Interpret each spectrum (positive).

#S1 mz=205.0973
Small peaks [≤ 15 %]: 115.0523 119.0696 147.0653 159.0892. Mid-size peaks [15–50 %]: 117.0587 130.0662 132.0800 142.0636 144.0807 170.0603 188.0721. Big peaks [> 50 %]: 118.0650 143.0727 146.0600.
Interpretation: Level 2: Tryptophan | C11H12N2O2 | [M+H]+ | NC(Cc1c[nH]c2ccccc12)C(=O)O. (Organoheterocyclic compounds / Indoles and derivatives). Elutes at 54 s.
Annotated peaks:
- m/z 118.0650 C8H8N+ (piece *c1c[nH]c2ccccc12)
- m/z 130.0662 C9H8N+ indolylmethyl (quinolinium)
- m/z 132.0800 C9H10N+ (piece *Cc1c[nH]c2ccccc12)
- m/z 143.0727 C10H9N+•
- m/z 144.0807 C10H10N+
- m/z 146.0600 C9H8NO+
- m/z 170.0603 C11H8NO+

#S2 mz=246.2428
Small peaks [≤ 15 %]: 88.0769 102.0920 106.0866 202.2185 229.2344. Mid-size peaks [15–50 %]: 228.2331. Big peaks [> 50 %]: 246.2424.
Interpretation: The ion is C14H32NO2+. Class: Fatty Acyls. Elutes at 303 s.
Annotated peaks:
- m/z 228.2331 C14H30NO+
- m/z 246.2424 C14H32NO2+ precursor

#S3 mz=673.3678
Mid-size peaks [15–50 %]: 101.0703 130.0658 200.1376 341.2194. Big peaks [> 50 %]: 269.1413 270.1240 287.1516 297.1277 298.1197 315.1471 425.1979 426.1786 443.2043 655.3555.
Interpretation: C32H49N8O8+; most likely C32H48N8O8 as [M+H]+. No structure assigned. Class: Polypeptides. Elutes at 250 s.
Annotated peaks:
- m/z 101.0703 C4H9N2O+
- m/z 130.0658 C9H8N+
- m/z 269.1413 C17H19NO2+•
- m/z 270.1240 C15H16N3O2+
- m/z 287.1516 C15H19N4O2+
- m/z 298.1197 C16H16N3O3+
- m/z 315.1471 C18H21NO4+•
- m/z 425.1979 C25H29O6+
- m/z 426.1786 C21H24N5O5+
- m/z 443.2043 C21H27N6O5+
- m/z 655.3555 C32H47N8O7+
Possible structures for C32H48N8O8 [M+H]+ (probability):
- CC(C)CC(NC(=O)C(NC(=O)C(CCC(N)=O)NC(=O)C(Cc1c[nH]c2ccccc12)NC(=O)C(N)CCC(N)=O)C(C)C)C(=O)O (in silico), p=0.12
- not listed, p=0.88

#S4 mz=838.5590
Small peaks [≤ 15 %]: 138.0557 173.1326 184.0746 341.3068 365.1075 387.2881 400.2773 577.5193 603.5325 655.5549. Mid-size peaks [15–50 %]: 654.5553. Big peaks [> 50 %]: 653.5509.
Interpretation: PS 40:5, C46H80NO10P, [M+H]+; phosphatidylserine by its class-specific fragments. Elutes at 580 s.
Annotated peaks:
- m/z 341.3068 C21H41O3+
- m/z 577.5193 C37H69O4+

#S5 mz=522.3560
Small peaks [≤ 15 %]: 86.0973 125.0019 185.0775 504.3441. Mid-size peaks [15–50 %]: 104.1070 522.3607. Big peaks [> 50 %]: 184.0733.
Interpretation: [M+H]+ of LPC 18:1, C26H52NO7P (rule-based lipid annotation). Double-bond position and branching are not determined. Elutes at 433 s.
Annotated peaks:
- m/z 86.0973 C5H12N+
- m/z 104.1070 C5H14NO+
- m/z 184.0733 C5H15NO4P+
- m/z 504.3441 C26H51NO6P+
- m/z 522.3607 C26H53NO7P+ precursor

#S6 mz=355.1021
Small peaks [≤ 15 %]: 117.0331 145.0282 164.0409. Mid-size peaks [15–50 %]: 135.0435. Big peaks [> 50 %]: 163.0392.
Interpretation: Putatively Chlorogenic Acid (C16H18O9, [M+H]+): O=C(C=Cc1ccc(O)c(O)c1)OC1CC(O)(C(=O)O)CC(O)C1O Ambiguous: Cryptochlorogenic acid (O=C(C=Cc1ccc(O)c(O)c1)OC1C(O)CC(O)(C(=O)O)CC1O) fits too. Class: Organic oxygen compounds > Organooxygen compounds. Elutes at 115 s.
Annotated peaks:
- m/z 117.0331 C8H5O+
- m/z 135.0435 C8H7O2+
- m/z 145.0282 C9H5O2+
- m/z 163.0392 C9H7O3+

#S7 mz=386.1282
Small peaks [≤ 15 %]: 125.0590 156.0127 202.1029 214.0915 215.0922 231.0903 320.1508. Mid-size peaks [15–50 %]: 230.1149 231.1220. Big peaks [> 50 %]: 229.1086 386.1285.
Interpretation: C18H20N5O3S+; most likely C18H19N5O3S as [M+H]+. No structure assigned. Class: Benzene and substituted derivatives. Elutes at 352 s.
Annotated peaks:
- m/z 215.0922 C11H11N4O+
- m/z 229.1086 C12H13N4O+
- m/z 320.1508 C18H18N5O+
- m/z 386.1285 C18H20N5O3S+ precursor
Possible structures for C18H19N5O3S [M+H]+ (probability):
- Nc1ccc(S(=O)(=O)Nc2nc3ccccc3nc2N2CCOCC2)cc1, p=0.11
- not listed, p=0.89

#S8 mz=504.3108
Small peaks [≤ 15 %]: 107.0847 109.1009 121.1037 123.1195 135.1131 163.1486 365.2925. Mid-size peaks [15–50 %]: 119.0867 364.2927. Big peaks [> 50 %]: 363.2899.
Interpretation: Fragments are those of a lysophosphatidylethanolamine. Mass fits LPE 20:3, C25H46NO7P, as [M+H]+. Double-bond position and branching are not determined. Elutes at 415 s.
Annotated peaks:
- m/z 109.1009 C8H13+
- m/z 119.0867 C9H11+
- m/z 163.1486 C12H19+
- m/z 363.2899 C23H39O3+

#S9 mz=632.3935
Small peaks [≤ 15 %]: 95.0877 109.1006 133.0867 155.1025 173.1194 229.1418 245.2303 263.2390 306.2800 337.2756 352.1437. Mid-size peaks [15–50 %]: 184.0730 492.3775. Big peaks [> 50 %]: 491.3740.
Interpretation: The ion is C32H59NO9P+. Class: Glycerophospholipids. Elutes at 461 s.
Annotated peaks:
- m/z 109.1006 C8H13+
- m/z 184.0730 C5H15NO4P+
- m/z 337.2756 C21H37O3+
- m/z 491.3740 C30H51O5+

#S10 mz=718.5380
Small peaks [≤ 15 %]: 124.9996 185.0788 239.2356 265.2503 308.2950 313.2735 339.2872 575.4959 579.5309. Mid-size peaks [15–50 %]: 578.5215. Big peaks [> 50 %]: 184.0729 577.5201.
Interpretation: The ion is C39H77NO8P+. Class: Glycerophospholipids. Elutes at 539 s.
Annotated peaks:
- m/z 184.0729 C5H15NO4P+
- m/z 313.2735 C19H37O3+
- m/z 577.5201 C37H69O4+

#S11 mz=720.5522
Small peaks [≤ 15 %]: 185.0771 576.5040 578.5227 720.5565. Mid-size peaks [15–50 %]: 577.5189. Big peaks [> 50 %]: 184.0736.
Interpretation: Level 3: PC 31:0 | C39H78NO8P | [M+H]+. Elutes at 577 s.
Annotated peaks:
- m/z 184.0736 C5H15NO4P+
- m/z 577.5189 C37H69O4+
- m/z 720.5565 C39H79NO8P+ precursor

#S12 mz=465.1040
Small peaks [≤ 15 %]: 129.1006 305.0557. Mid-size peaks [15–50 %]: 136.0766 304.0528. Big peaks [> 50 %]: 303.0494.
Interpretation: The ion is C21H21O12+. Class: Flavonoids. Elutes at 148 s.
Annotated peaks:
- m/z 303.0494 C15H11O7+

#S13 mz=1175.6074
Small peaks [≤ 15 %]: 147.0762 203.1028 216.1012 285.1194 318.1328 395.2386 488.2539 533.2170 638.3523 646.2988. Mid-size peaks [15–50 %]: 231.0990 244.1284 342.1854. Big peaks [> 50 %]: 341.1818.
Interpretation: Unknown. Elutes at 308 s.

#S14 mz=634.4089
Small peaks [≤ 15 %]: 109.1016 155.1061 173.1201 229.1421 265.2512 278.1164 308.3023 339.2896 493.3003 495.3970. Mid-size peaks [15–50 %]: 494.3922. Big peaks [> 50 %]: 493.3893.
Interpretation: The ion is C32H61NO9P+. Class: Glycerophospholipids. Elutes at 482 s.
Annotated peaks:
- m/z 109.1016 C8H13+
- m/z 155.1061 C9H15O2+
- m/z 339.2896 C21H39O3+
- m/z 493.3893 C30H53O5+

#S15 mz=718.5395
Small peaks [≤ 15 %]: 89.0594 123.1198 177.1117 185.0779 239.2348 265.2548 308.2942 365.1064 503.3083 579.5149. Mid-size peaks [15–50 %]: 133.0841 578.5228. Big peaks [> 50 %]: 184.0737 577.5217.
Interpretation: The ion is C39H77NO8P+. Class: Glycerophospholipids. Elutes at 504 s.
Annotated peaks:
- m/z 184.0737 C5H15NO4P+
- m/z 308.2942 C20H38NO+
- m/z 577.5217 C37H69O4+

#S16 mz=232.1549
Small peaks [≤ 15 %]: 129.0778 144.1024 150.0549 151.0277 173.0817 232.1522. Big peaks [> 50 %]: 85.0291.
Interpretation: Fragments are those of a acylcarnitine. Mass fits CAR 4:0, C11H21NO4, as [M+H]+. Elutes at 31 s.
Annotated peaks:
- m/z 85.0291 C4H5O2+
- m/z 144.1024 C7H14NO2+
- m/z 173.0817 C8H13O4+
- m/z 232.1522 C11H22NO4+ precursor

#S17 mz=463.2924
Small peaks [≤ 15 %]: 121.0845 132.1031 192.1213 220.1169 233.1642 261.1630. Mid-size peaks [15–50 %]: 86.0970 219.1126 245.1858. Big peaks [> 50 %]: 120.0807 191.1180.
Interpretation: C24H39N4O5+; most likely C24H38N4O5 as [M+H]+. No structure assigned. Class: Polypeptides. Elutes at 265 s.
Annotated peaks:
- m/z 86.0970 C5H12N+
- m/z 120.0807 C8H10N+
- m/z 191.1180 C11H15N2O+
- m/z 219.1126 C12H15N2O2+
- m/z 245.1858 C12H25N2O3+
Possible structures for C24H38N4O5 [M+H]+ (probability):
- CC(C)CC(NC(=O)C(CC(C)C)NC(=O)C(Cc1ccccc1)NC(=O)C(C)N)C(=O)O (in silico), p=0.14
- CCC(C)C(NC(=O)C(CC(C)C)NC(=O)C(Cc1ccccc1)NC(=O)C(C)N)C(=O)O (in silico), p=0.04
- not listed, p=0.82

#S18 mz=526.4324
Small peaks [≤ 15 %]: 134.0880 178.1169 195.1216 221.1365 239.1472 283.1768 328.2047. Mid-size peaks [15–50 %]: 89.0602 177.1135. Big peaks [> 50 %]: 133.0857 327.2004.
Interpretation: C27H60NO8+; most likely C27H56O8 as [M+NH4]+. No structure assigned. Class: Organooxygen compounds. Elutes at 488 s.
Possible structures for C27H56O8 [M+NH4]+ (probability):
- CCCCCCCCCCCCCOCCOCCOCCOCCOCCOCCOCCO, p=0.19
- CCCCCCCCCCCC(C)OCCOCCOCCOCCOCCOCCOCCO (in silico), p=0.10
- not listed, p=0.71

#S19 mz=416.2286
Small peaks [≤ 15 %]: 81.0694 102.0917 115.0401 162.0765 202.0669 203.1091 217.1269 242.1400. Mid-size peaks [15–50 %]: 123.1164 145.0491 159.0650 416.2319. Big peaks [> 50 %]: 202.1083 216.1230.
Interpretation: C20H34NO8+; most likely C20H33NO8 as [M+H]+. No structure assigned. Elutes at 206 s.
Annotated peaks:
- m/z 102.0917 C5H12NO+
- m/z 115.0401 C5H7O3+
- m/z 123.1164 C9H15+
- m/z 145.0491 C6H9O4+
- m/z 159.0650 C7H11O4+
- m/z 162.0765 C6H12NO4+
- m/z 202.1083 C9H16NO4+
- m/z 216.1230 C10H18NO4+
- m/z 242.1400 C12H20NO4+
- m/z 416.2319 C20H34NO8+ precursor

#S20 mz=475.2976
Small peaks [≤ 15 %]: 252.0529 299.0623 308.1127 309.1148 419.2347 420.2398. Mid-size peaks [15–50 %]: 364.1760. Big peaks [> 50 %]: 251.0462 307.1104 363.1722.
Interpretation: C28H44O4P+; most likely C28H43O4P as [M+H]+. No structure assigned. Class: Organic phosphoric acids and derivatives. Elutes at 498 s.
Annotated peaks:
- m/z 307.1104 C16H20O4P+
- m/z 363.1722 C20H28O4P+
- m/z 419.2347 C24H36O4P+
Possible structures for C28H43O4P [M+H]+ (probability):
- bis(2,4-ditert-butylphenyl) hydrogen phosphate, CC(C)(C)c1ccc(OP(=O)(O)Oc2ccc(C(C)(C)C)cc2C(C)(C)C)c(C(C)(C)C)c1, p=0.30
- bis(2,6-ditert-butylphenyl) hydrogen phosphate, CC(C)(C)c1cccc(C(C)(C)C)c1OP(=O)(O)Oc1c(C(C)(C)C)cccc1C(C)(C)C, p=0.07
- CC(C)(C)CC(C)(C)c1ccc(OP(=O)(O)Oc2ccc(C(C)(C)CC(C)(C)C)cc2)cc1, p=0.04
- bis(3,5-ditert-butylphenyl) hydrogen phosphate, CC(C)(C)c1cc(OP(=O)(O)Oc2cc(C(C)(C)C)cc(C(C)(C)C)c2)cc(C(C)(C)C)c1, p=0.03
- not listed, p=0.56

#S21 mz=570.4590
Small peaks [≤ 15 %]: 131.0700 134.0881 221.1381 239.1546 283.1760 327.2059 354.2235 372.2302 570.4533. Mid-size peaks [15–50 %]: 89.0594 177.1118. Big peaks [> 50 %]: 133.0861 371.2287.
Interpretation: C29H64NO9+; most likely C29H60O9 as [M+NH4]+. No structure assigned. Class: Organooxygen compounds. Elutes at 487 s.
Annotated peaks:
- m/z 89.0594 C4H9O2+
- m/z 133.0861 C6H13O3+
- m/z 177.1118 C8H17O4+
- m/z 221.1381 C10H21O5+
- m/z 283.1760 C12H27O7+
- m/z 371.2287 C16H35O9+
- m/z 570.4533 C29H64NO9+ precursor
Possible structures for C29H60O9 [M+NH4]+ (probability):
- CCCCCCCCCCCC(C)OCCOCCOCCOCCOCCOCCOCCOCCO, p=0.26
- CCCCCCCCCCCCCOCCOCCOCCOCCOCCOCCOCCOCCO, p=0.14
- CCCCCCCCCCC(CC)OCCOCCOCCOCCOCCOCCOCCOCCO (in silico), p=0.04
- CCCCCCC(CCCCCC)OCCOCCOCCOCCOCCOCCOCCOCCO (in silico), p=0.03
- not listed, p=0.53

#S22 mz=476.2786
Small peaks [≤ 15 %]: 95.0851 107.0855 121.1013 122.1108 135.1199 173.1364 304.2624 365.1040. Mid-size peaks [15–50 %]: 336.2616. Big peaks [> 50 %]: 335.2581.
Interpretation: [M+H]+ of LPE 18:3, C23H42NO7P (rule-based lipid annotation). Elutes at 383 s.
Annotated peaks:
- m/z 95.0851 C7H11+
- m/z 107.0855 C8H11+
- m/z 121.1013 C9H13+
- m/z 335.2581 C21H35O3+

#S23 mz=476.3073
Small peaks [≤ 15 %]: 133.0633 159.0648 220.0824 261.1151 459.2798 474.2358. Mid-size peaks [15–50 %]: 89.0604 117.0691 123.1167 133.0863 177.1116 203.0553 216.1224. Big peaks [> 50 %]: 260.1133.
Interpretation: The ion is C20H46NO11+. Class: Organooxygen compounds. Elutes at 217 s.
Annotated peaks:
- m/z 89.0604 C4H9O2+
- m/z 117.0691 C9H9+
- m/z 123.1167 C9H15+
- m/z 133.0863 C6H13O3+
- m/z 159.0648 C7H11O4+
- m/z 177.1116 C8H17O4+
- m/z 203.0553 C8H11O6+
- m/z 216.1224 C10H18NO4+
- m/z 220.0824 C8H14NO6+
- m/z 260.1133 C11H18NO6+
- m/z 459.2798 C20H43O11+

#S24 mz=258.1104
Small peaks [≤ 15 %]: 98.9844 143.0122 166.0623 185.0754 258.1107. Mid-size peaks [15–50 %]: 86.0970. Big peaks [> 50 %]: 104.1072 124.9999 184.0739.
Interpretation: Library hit: Glycero-3-phosphocholine; C8H20NO6P; [M+H]+; C[N+](C)(C)CCOP(=O)([O-])OCC(O)CO. Belongs to Glycerophospholipids. Elutes at 20 s.
Annotated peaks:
- m/z 86.0970 C5H12N+
- m/z 98.9844 H4O4P+
- m/z 104.1072 C5H14NO+ choline
- m/z 124.9999 C2H6O4P+
- m/z 166.0623 C5H13NO3P+ (piece *P(=O)([O-])OCC[N+](C)(C)C)
- m/z 184.0739 C5H15NO4P+ phosphocholine head group
- m/z 258.1107 C8H21NO6P+ precursor

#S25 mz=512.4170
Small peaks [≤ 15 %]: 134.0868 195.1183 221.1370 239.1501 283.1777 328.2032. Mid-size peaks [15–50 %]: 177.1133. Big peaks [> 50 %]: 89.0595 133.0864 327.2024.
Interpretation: C26H58NO8+; most likely C26H54O8 as [M+NH4]+. No structure assigned. Class: Organooxygen compounds. Elutes at 466 s.
Annotated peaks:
- m/z 89.0595 C4H9O2+
- m/z 133.0864 C6H13O3+
- m/z 177.1133 C8H17O4+
- m/z 239.1501 C10H23O6+
- m/z 327.2024 C14H31O8+
Possible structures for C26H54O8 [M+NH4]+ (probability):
- Dodecylheptaglycol, CCCCCCCCCCCCOCCOCCOCCOCCOCCOCCOCCO, p=0.38
- CCCCCCCCCCC(C)OCCOCCOCCOCCOCCOCCOCCO (in silico), p=0.04
- CCCCCCCC(CCCC)OCCOCCOCCOCCOCCOCCOCCO, p=0.04
- not listed, p=0.54

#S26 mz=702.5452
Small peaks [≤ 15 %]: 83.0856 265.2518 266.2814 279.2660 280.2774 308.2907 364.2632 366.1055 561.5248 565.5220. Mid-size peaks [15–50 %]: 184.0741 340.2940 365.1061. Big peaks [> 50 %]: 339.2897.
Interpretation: The ion is C39H77NO7P+. Class: Glycerophospholipids. Elutes at 588 s.
Annotated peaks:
- m/z 184.0741 C5H15NO4P+
- m/z 339.2897 C21H39O3+
- m/z 364.2632 C25H34NO+
- m/z 561.5248 C37H69O3+
- m/z 565.5220 C36H69O4+

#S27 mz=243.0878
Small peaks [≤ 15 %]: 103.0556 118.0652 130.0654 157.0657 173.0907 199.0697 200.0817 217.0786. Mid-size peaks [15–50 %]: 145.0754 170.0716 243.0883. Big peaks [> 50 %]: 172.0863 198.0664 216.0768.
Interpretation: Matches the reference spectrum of lumichrome. Formula C12H10N4O2, ion [M+H]+, structure Cc1cc2nc3nc(O)nc(O)c3nc2cc1C. Belongs to Organoheterocyclic compounds / Pteridines and derivatives. Elutes at 241 s.
Annotated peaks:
- m/z 118.0652 C8H8N+
- m/z 130.0654 C9H8N+
- m/z 145.0754 C9H9N2+
- m/z 170.0716 C10H8N3+
- m/z 172.0863 C10H10N3+
- m/z 198.0664 C11H8N3O+
- m/z 200.0817 C11H10N3O+
- m/z 216.0768 C11H10N3O2+
- m/z 243.0883 C12H11N4O2+ precursor

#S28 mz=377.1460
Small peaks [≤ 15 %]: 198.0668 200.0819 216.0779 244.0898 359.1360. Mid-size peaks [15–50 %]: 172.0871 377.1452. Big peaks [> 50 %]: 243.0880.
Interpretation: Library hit: Riboflavin; C17H20N4O6; [M+H]+; Cc1cc2nc3c(=O)[nH]c(=O)nc-3n(CC(O)C(O)C(O)CO)c2cc1C. Compound class: Organoheterocyclic compounds > Pteridines and derivatives. Elutes at 196 s.
Annotated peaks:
- m/z 172.0871 C10H10N3+
- m/z 198.0668 C11H8N3O+
- m/z 200.0819 C11H10N3O+
- m/z 243.0880 C12H11N4O2+ (piece *n1c2nc(=O)[nH]c(=O)c-2nc2cc(C)c(C)cc21)
- m/z 359.1360 C17H19N4O5+
- m/z 377.1452 C17H21N4O6+ precursor

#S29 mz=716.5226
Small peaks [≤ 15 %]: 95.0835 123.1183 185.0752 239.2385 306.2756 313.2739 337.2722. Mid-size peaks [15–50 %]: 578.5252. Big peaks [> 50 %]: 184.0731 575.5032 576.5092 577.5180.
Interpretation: The ion is C39H75NO8P+. Class: Glycerophospholipids. Elutes at 570 s.
Annotated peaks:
- m/z 184.0731 C5H15NO4P+
- m/z 313.2739 C19H37O3+
- m/z 575.5032 C37H67O4+
- m/z 577.5180 C37H69O4+

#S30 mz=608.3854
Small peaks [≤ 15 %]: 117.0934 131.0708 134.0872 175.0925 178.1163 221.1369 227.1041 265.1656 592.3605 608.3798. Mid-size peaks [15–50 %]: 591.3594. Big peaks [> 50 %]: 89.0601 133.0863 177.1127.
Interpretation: C26H54O14, [M+NH4]+: HO-PEG13-OH or an isomer (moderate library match). OCCOCCOCCOCCOCCOCCOCCOCCOCCOCCOCCOCCOCCO. Elutes at 234 s.
Annotated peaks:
- m/z 89.0601 C4H9O2+
- m/z 133.0863 C6H13O3+
- m/z 177.1127 C8H17O4+
- m/z 265.1656 C12H25O6+
- m/z 608.3798 C26H58NO14+ precursor

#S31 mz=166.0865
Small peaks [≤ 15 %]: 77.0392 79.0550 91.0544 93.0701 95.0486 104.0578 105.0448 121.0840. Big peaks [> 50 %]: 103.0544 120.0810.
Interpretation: [M+H]+ of Phenylalanine (C9H11NO2); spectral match. C(=O)(O)C(N)Cc1ccccc1. Belongs to Carboxylic acids and derivatives. Elutes at 30 s.
Annotated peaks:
- m/z 79.0550 C6H7+ (piece *c1ccccc1)
- m/z 91.0544 C7H7+ benzyl/tropylium
- m/z 93.0701 C7H9+ (piece *Cc1ccccc1)
- m/z 95.0486 C6H7O+
- m/z 103.0544 C8H7+
- m/z 120.0810 C8H10N+ phenylalanine immonium

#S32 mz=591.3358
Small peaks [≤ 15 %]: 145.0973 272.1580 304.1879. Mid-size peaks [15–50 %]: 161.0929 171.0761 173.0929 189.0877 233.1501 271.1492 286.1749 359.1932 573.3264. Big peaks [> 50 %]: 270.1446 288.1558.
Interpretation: C25H47N6O10+; most likely C25H46N6O10 as [M+H]+. No structure assigned. Class: Carboxylic acids and derivatives. Elutes at 203 s.
Annotated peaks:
- m/z 145.0973 C6H13N2O2+
- m/z 161.0929 C6H13N2O3+
- m/z 171.0761 C7H11N2O3+
- m/z 173.0929 C7H13N2O3+
- m/z 233.1501 C10H21N2O4+
- m/z 270.1446 C12H20N3O4+
- m/z 286.1749 C11H22N6O3+•
- m/z 288.1558 C12H22N3O5+
- m/z 304.1879 C13H26N3O5+
- m/z 359.1932 C15H27N4O6+
- m/z 573.3264 C25H45N6O9+

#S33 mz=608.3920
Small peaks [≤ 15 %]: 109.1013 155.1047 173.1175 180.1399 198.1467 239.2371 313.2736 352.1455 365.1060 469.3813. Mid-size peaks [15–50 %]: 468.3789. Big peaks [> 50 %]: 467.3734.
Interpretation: The ion is C30H59NO9P+. Class: Glycerophospholipids. Elutes at 480 s.
Annotated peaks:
- m/z 109.1013 C8H13+
- m/z 173.1175 C9H17O3+
- m/z 239.2371 C16H31O+
- m/z 313.2736 C19H37O3+
- m/z 467.3734 C28H51O5+

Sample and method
Source given for the study: food fermentation metagenome
Acquired on: maXis
Preparation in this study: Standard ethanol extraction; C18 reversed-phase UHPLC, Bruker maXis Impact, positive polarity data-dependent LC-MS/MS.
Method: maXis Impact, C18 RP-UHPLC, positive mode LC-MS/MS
Dose: 14 uL injection
Extract: ethanol
Material: Yogurt_fruit_variety_whole_milk
Food description: blueberry yogurt (GMO free Yoplait)
Data set: GFOP - Food - Plate4 fermented
MassIVE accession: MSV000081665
